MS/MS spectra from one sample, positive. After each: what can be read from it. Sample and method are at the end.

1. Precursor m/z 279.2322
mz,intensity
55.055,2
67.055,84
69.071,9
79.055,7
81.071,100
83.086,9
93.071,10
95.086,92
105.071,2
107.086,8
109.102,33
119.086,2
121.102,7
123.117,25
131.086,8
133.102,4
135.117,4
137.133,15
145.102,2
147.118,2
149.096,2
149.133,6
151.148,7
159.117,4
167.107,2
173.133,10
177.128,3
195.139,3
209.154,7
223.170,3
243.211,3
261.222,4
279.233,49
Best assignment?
The ion is C18H31O2+. Likely class: Fatty Acyls. RT = 4.7 min.
Assigned peaks: 67.055 C5H7+ | 69.071 C5H9+ | 79.055 C6H7+ | 81.071 C6H9+ | 83.086 C6H11+ | 93.071 C7H9+ | 95.086 C7H11+ | 107.086 C8H11+ | 109.102 C8H13+ | 121.102 C9H13+ | 123.117 C9H15+ | 131.086 C10H11+ | 137.133 C10H17+ | 149.133 C11H17+ | 151.148 C11H19+ | 209.154 C13H21O2+ | 279.233 precursor

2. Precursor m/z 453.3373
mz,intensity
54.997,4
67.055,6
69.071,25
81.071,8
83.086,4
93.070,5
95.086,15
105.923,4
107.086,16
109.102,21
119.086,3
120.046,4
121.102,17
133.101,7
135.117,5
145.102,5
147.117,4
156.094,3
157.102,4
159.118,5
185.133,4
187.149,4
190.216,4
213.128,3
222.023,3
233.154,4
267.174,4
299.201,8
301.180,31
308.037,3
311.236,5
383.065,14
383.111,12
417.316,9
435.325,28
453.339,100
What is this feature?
The ion is C30H45O3+. RT = 4.7 min.
Assigned peaks: 67.055 C5H7+ | 69.071 C5H9+ | 81.071 C6H9+ | 83.086 C6H11+ | 93.070 C7H9+ | 95.086 C7H11+ | 107.086 C8H11+ | 109.102 C8H13+ | 119.086 C9H11+ | 121.102 C9H13+ | 133.101 C10H13+ | 135.117 C10H15+ | 145.102 C11H13+ | 147.117 C11H15+ | 156.094 C12H12+• | 157.102 C12H13+ | 159.118 C12H15+ | 185.133 C14H17+ | 187.149 C14H19+ | 213.128 C15H17O+ | 233.154 C15H21O2+ | 267.174 C19H23O+ | 299.201 C20H27O2+ | 301.180 C19H25O3+ | 417.316 C30H41O+ | 453.339 precursor

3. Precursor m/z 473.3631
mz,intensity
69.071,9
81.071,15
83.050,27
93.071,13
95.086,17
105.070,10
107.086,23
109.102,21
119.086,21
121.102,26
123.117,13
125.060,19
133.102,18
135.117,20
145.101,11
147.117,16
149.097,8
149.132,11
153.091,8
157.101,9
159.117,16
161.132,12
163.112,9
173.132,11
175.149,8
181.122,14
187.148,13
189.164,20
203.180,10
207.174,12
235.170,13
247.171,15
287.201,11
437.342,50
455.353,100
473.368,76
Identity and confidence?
Level 3: related to the [M+H-H2O]+ ion of Protopanaxatriol, CC(C)=CCCC(C)(O)C1CCC2(C)C1C(O)CC1C3(C)CCC(O)C(C)(C)C3C(O)CC12C, with +O -H2 (+13.9793 Da). Ion formula C30H49O4+. The link is tentative. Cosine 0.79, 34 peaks. RT = 4.8 min.
Assigned peaks: 69.071 C5H9+ | 81.071 C6H9+ | 83.050 C5H7O+ | 93.071 C7H9+ | 95.086 C7H11+ | 105.070 C8H9+ | 107.086 C8H11+ | 109.102 C8H13+ | 119.086 C9H11+ | 121.102 C9H13+ | 123.117 C9H15+ | 133.102 C10H13+ | 135.117 C10H15+ | 145.101 C11H13+ | 147.117 C11H15+ | 149.097 C10H13O+ | 149.132 C11H17+ | 159.117 C12H15+ | 161.132 C12H17+ | 163.112 C11H15O+ | 173.132 C13H17+ | 175.149 C13H19+ | 187.148 C14H19+ | 189.164 C14H21+ | 203.180 C15H23+ | 207.174 C14H23O+ | 235.170 C15H23O2+ | 437.342 C30H45O2+ | 455.353 C30H47O3+ | 473.368 precursor

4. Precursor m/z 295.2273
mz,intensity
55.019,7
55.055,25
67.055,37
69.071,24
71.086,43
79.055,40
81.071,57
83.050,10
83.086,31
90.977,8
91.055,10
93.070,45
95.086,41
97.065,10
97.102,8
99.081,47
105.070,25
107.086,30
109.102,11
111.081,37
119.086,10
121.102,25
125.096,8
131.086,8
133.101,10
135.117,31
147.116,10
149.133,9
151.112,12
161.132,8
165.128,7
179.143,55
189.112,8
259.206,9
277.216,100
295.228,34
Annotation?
C18H31O3+; most likely C18H30O3 as [M+H]+. No structure assigned. RT = 4.8 min.
Assigned peaks: 55.019 C3H3O+ | 55.055 C4H7+ | 67.055 C5H7+ | 69.071 C5H9+ | 71.086 C5H11+ | 79.055 C6H7+ | 81.071 C6H9+ | 83.050 C5H7O+ | 83.086 C6H11+ | 91.055 C7H7+ | 93.070 C7H9+ | 95.086 C7H11+ | 97.065 C6H9O+ | 97.102 C7H13+ | 99.081 C6H11O+ | 105.070 C8H9+ | 107.086 C8H11+ | 109.102 C8H13+ | 111.081 C7H11O+ | 119.086 C9H11+ | 121.102 C9H13+ | 125.096 C8H13O+ | 131.086 C10H11+ | 133.101 C10H13+ | 135.117 C10H15+ | 149.133 C11H17+ | 151.112 C10H15O+ | 165.128 C11H17O+ | 179.143 C12H19O+ | 259.206 C18H27O+ | 277.216 C18H29O2+ | 295.228 precursor

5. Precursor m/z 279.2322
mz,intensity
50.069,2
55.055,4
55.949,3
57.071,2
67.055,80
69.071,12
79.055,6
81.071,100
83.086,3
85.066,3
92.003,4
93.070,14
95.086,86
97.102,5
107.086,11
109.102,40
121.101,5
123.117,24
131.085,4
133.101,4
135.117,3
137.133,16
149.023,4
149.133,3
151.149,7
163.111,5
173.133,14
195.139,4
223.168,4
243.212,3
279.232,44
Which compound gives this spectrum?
The ion is C18H31O2+. Likely class: Fatty Acyls. RT = 4.8 min.
Assigned peaks: 55.055 C4H7+ | 67.055 C5H7+ | 69.071 C5H9+ | 79.055 C6H7+ | 81.071 C6H9+ | 93.070 C7H9+ | 95.086 C7H11+ | 97.102 C7H13+ | 107.086 C8H11+ | 109.102 C8H13+ | 121.101 C9H13+ | 123.117 C9H15+ | 137.133 C10H17+ | 151.149 C11H19+ | 195.139 C12H19O2+ | 279.232 precursor

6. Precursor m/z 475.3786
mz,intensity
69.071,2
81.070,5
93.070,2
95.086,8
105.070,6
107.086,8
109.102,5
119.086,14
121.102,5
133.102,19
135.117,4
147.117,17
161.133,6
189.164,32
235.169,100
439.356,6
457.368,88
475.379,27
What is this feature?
C30H51O4+; most likely C30H50O4 as [M+H]+. No structure assigned. RT = 4.8 min.
Assigned peaks: 81.070 C6H9+ | 95.086 C7H11+ | 105.070 C8H9+ | 107.086 C8H11+ | 109.102 C8H13+ | 119.086 C9H11+ | 121.102 C9H13+ | 133.102 C10H13+ | 135.117 C10H15+ | 147.117 C11H15+ | 161.133 C12H17+ | 189.164 C14H21+ | 235.169 C15H23O2+ | 457.368 C30H49O3+ | 475.379 precursor

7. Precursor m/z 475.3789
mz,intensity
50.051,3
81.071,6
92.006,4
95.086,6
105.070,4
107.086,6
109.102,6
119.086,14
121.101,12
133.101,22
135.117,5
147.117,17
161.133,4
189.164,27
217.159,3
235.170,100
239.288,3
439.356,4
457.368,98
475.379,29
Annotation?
C30H51O4+; most likely C30H50O4 as [M+H]+. No structure assigned. RT = 4.9 min.
Assigned peaks: 81.071 C6H9+ | 95.086 C7H11+ | 107.086 C8H11+ | 109.102 C8H13+ | 119.086 C9H11+ | 121.101 C9H13+ | 133.101 C10H13+ | 135.117 C10H15+ | 147.117 C11H15+ | 189.164 C14H21+ | 235.170 C15H23O2+ | 457.368 C30H49O3+ | 475.379 precursor

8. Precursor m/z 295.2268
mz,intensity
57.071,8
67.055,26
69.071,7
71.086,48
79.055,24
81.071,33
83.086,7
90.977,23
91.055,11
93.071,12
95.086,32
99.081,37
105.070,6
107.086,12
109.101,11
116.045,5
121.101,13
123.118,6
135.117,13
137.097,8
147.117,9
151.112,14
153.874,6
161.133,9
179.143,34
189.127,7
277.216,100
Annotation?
The ion is C18H31O3+. RT = 4.9 min.
Assigned peaks: 57.071 C4H9+ | 67.055 C5H7+ | 69.071 C5H9+ | 71.086 C5H11+ | 79.055 C6H7+ | 81.071 C6H9+ | 83.086 C6H11+ | 91.055 C7H7+ | 93.071 C7H9+ | 95.086 C7H11+ | 99.081 C6H11O+ | 105.070 C8H9+ | 107.086 C8H11+ | 109.101 C8H13+ | 121.101 C9H13+ | 123.118 C9H15+ | 135.117 C10H15+ | 137.097 C9H13O+ | 147.117 C11H15+ | 151.112 C10H15O+ | 161.133 C12H17+ | 179.143 C12H19O+ | 277.216 C18H29O2+

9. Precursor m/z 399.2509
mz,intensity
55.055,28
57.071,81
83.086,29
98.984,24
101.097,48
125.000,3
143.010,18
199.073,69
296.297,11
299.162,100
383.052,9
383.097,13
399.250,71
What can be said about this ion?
[M+H]+ of Tri(butoxyethyl)phosphate (C18H39O7P); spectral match. CCCCOCCOP(=O)(OCCOCCCC)OCCOCCCC. (Organic phosphoric acids and derivatives). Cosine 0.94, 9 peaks. RT = 4.9 min.
Assigned peaks: 55.055 C4H7+ | 57.071 C4H9+ | 83.086 C6H11+ | 98.984 H4O4P+ | 101.097 C6H13O+ | 125.000 C2H6O4P+ | 143.010 C2H8O5P+ | 299.162 C12H28O6P+ | 399.250 precursor

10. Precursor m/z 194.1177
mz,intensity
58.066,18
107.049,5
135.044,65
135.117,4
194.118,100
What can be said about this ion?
C11H16NO2+; most likely C11H16NO2 as [M]+. No structure assigned. RT = 4.9 min.
Candidates for C11H16NO2 [M]+, with the chance of each: 0.57 (4-carboxyphenyl)methyl-trimethylazanium, C[N+](C)(C)Cc1ccc(C(=O)O)cc1 | 0.06 (3-carboxyphenyl)methyl-trimethylazanium, C[N+](C)(C)Cc1cccc(C(=O)O)c1 | 0.37 something else
Assigned peaks: 58.066 C3H8N+ | 107.049 C7H7O+ | 135.044 C8H7O2+ | 135.117 C10H15+ | 194.118 precursor

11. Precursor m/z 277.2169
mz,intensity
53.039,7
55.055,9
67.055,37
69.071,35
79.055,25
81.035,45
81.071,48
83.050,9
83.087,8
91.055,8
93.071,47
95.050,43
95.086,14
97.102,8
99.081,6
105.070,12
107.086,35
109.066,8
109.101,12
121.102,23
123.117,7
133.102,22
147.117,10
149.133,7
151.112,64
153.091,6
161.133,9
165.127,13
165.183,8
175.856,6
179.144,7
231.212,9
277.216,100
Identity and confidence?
The ion is C18H29O2+. RT = 4.9 min.
Assigned peaks: 53.039 C4H5+ | 55.055 C4H7+ | 67.055 C5H7+ | 69.071 C5H9+ | 79.055 C6H7+ | 81.035 C5H5O+ | 81.071 C6H9+ | 83.050 C5H7O+ | 83.087 C6H11+ | 91.055 C7H7+ | 93.071 C7H9+ | 95.050 C6H7O+ | 95.086 C7H11+ | 97.102 C7H13+ | 99.081 C6H11O+ | 105.070 C8H9+ | 107.086 C8H11+ | 109.066 C7H9O+ | 109.101 C8H13+ | 121.102 C9H13+ | 123.117 C9H15+ | 133.102 C10H13+ | 147.117 C11H15+ | 149.133 C11H17+ | 151.112 C10H15O+ | 153.091 C9H13O2+ | 161.133 C12H17+ | 165.127 C11H17O+ | 179.144 C12H19O+ | 231.212 C17H27+ | 277.216 precursor

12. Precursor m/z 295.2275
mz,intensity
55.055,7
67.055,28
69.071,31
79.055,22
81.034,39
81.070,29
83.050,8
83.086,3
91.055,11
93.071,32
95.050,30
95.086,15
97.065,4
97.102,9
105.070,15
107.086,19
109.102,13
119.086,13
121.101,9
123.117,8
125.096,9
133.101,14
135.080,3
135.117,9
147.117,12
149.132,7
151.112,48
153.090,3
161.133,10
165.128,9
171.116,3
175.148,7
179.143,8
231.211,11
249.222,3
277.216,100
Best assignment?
The ion is C18H31O3+. Likely class: Fatty Acyls. RT = 4.9 min.
Assigned peaks: 55.055 C4H7+ | 67.055 C5H7+ | 69.071 C5H9+ | 79.055 C6H7+ | 81.034 C5H5O+ | 81.070 C6H9+ | 83.050 C5H7O+ | 91.055 C7H7+ | 93.071 C7H9+ | 95.050 C6H7O+ | 95.086 C7H11+ | 97.102 C7H13+ | 105.070 C8H9+ | 107.086 C8H11+ | 109.102 C8H13+ | 119.086 C9H11+ | 121.101 C9H13+ | 123.117 C9H15+ | 125.096 C8H13O+ | 133.101 C10H13+ | 135.117 C10H15+ | 147.117 C11H15+ | 149.132 C11H17+ | 151.112 C10H15O+ | 161.133 C12H17+ | 165.128 C11H17O+ | 175.148 C13H19+ | 231.211 C17H27+ | 277.216 C18H29O2+

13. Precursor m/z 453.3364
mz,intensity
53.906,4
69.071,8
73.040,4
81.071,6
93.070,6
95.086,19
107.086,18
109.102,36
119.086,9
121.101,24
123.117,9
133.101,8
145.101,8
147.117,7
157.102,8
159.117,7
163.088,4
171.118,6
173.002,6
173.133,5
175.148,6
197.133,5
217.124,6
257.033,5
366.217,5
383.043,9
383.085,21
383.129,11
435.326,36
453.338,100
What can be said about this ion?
The ion is C30H45O3+. RT = 4.9 min.
Assigned peaks: 69.071 C5H9+ | 81.071 C6H9+ | 93.070 C7H9+ | 95.086 C7H11+ | 107.086 C8H11+ | 109.102 C8H13+ | 119.086 C9H11+ | 121.101 C9H13+ | 123.117 C9H15+ | 133.101 C10H13+ | 145.101 C11H13+ | 147.117 C11H15+ | 157.102 C12H13+ | 159.117 C12H15+ | 171.118 C13H15+ | 173.133 C13H17+ | 175.148 C13H19+ | 197.133 C15H17+ | 217.124 C14H17O2+ | 435.326 C30H43O2+ | 453.338 precursor

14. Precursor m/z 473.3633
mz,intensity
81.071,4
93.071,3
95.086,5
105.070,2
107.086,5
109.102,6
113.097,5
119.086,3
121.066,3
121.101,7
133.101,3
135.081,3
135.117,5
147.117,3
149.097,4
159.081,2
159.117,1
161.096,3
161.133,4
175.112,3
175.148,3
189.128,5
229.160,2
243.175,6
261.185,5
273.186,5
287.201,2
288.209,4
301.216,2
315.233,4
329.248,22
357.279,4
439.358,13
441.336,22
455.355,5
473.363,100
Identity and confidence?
The ion is C30H49O4+. Likely class: Prenol lipids. RT = 4.9 min.
Assigned peaks: 81.071 C6H9+ | 93.071 C7H9+ | 95.086 C7H11+ | 105.070 C8H9+ | 107.086 C8H11+ | 109.102 C8H13+ | 113.097 C7H13O+ | 119.086 C9H11+ | 121.066 C8H9O+ | 121.101 C9H13+ | 133.101 C10H13+ | 135.081 C9H11O+ | 135.117 C10H15+ | 147.117 C11H15+ | 149.097 C10H13O+ | 159.081 C11H11O+ | 159.117 C12H15+ | 161.096 C11H13O+ | 161.133 C12H17+ | 175.112 C12H15O+ | 175.148 C13H19+ | 189.128 C13H17O+ | 229.160 C16H21O+ | 243.175 C17H23O+ | 261.185 C17H25O2+ | 273.186 C18H25O2+ | 287.201 C19H27O2+ | 288.209 C19H28O2+• | 301.216 C20H29O2+ | 315.233 C21H31O2+ | 329.248 C22H33O2+ | 357.279 C24H37O2+ | 441.336 C29H45O3+ | 455.355 C30H47O3+ | 473.363 precursor

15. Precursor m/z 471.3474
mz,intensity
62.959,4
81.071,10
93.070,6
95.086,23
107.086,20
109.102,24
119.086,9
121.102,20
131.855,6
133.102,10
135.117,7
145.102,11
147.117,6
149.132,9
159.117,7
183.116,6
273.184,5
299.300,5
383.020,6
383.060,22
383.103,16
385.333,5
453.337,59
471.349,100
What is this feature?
The ion is C30H47O4+. Likely class: Prenol lipids. RT = 4.9 min.
Assigned peaks: 81.071 C6H9+ | 93.070 C7H9+ | 95.086 C7H11+ | 107.086 C8H11+ | 109.102 C8H13+ | 119.086 C9H11+ | 121.102 C9H13+ | 133.102 C10H13+ | 135.117 C10H15+ | 145.102 C11H13+ | 147.117 C11H15+ | 159.117 C12H15+ | 453.337 C30H45O3+ | 471.349 precursor

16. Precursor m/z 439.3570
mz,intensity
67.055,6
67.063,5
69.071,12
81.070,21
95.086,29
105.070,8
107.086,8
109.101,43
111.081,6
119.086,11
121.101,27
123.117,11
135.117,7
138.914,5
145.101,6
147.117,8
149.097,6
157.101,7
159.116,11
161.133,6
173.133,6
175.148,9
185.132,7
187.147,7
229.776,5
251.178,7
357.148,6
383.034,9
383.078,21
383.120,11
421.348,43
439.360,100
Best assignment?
The ion is C30H47O2+. RT = 5.0 min.
Assigned peaks: 67.055 C5H7+ | 69.071 C5H9+ | 81.070 C6H9+ | 95.086 C7H11+ | 105.070 C8H9+ | 107.086 C8H11+ | 109.101 C8H13+ | 111.081 C7H11O+ | 119.086 C9H11+ | 121.101 C9H13+ | 123.117 C9H15+ | 135.117 C10H15+ | 145.101 C11H13+ | 147.117 C11H15+ | 149.097 C10H13O+ | 157.101 C12H13+ | 159.116 C12H15+ | 161.133 C12H17+ | 173.133 C13H17+ | 175.148 C13H19+ | 185.132 C14H17+ | 421.348 C30H45O+ | 439.360 precursor

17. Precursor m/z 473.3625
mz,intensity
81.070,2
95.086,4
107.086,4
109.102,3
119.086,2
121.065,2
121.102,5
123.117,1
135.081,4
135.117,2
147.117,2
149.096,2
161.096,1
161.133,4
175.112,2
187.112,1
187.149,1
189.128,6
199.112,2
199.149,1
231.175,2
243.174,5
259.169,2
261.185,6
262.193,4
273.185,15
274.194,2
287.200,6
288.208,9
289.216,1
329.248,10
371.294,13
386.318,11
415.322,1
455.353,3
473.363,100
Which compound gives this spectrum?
The ion is C30H49O4+. RT = 5.0 min.
Assigned peaks: 81.070 C6H9+ | 95.086 C7H11+ | 107.086 C8H11+ | 109.102 C8H13+ | 119.086 C9H11+ | 121.065 C8H9O+ | 121.102 C9H13+ | 123.117 C9H15+ | 135.081 C9H11O+ | 135.117 C10H15+ | 147.117 C11H15+ | 149.096 C10H13O+ | 161.096 C11H13O+ | 161.133 C12H17+ | 175.112 C12H15O+ | 187.112 C13H15O+ | 187.149 C14H19+ | 189.128 C13H17O+ | 199.149 C15H19+ | 231.175 C16H23O+ | 259.169 C17H23O2+ | 261.185 C17H25O2+ | 262.193 C17H26O2+• | 273.185 C18H25O2+ | 274.194 C18H26O2+• | 289.216 C19H29O2+ | 329.248 C22H33O2+ | 371.294 C25H39O2+ | 386.318 C26H42O2+• | 415.322 C27H43O3+ | 455.353 C30H47O3+ | 473.363 precursor

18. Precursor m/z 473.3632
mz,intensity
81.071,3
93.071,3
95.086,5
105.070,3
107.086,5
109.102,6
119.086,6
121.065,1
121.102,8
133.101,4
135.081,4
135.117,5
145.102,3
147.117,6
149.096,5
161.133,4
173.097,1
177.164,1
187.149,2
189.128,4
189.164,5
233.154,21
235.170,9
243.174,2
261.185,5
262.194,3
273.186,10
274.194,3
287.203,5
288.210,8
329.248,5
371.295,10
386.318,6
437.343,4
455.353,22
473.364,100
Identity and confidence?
The ion is C30H49O4+. Likely class: Prenol lipids. RT = 5.0 min.
Assigned peaks: 81.071 C6H9+ | 93.071 C7H9+ | 95.086 C7H11+ | 105.070 C8H9+ | 107.086 C8H11+ | 109.102 C8H13+ | 119.086 C9H11+ | 121.065 C8H9O+ | 121.102 C9H13+ | 133.101 C10H13+ | 135.081 C9H11O+ | 135.117 C10H15+ | 145.102 C11H13+ | 147.117 C11H15+ | 149.096 C10H13O+ | 161.133 C12H17+ | 173.097 C12H13O+ | 177.164 C13H21+ | 187.149 C14H19+ | 189.128 C13H17O+ | 189.164 C14H21+ | 233.154 C15H21O2+ | 235.170 C15H23O2+ | 243.174 C17H23O+ | 261.185 C17H25O2+ | 262.194 C17H26O2+• | 273.186 C18H25O2+ | 274.194 C18H26O2+• | 287.203 C19H27O2+ | 288.210 C19H28O2+• | 329.248 C22H33O2+ | 371.295 C25H39O2+ | 437.343 C30H45O2+ | 455.353 C30H47O3+ | 473.364 precursor

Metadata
Sample origin: Bagassa guianensis
Mass spectrometer: Q Exactive
Study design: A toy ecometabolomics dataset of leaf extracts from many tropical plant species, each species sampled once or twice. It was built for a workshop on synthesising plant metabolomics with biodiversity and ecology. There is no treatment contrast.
Sample: method: Q Exactive, reverse phase C18, ESI positive; extract: ethyl acetate (100%); material: leaves
Title: sdiv ecometabolomics toydataset
Tags: ecometabolomics
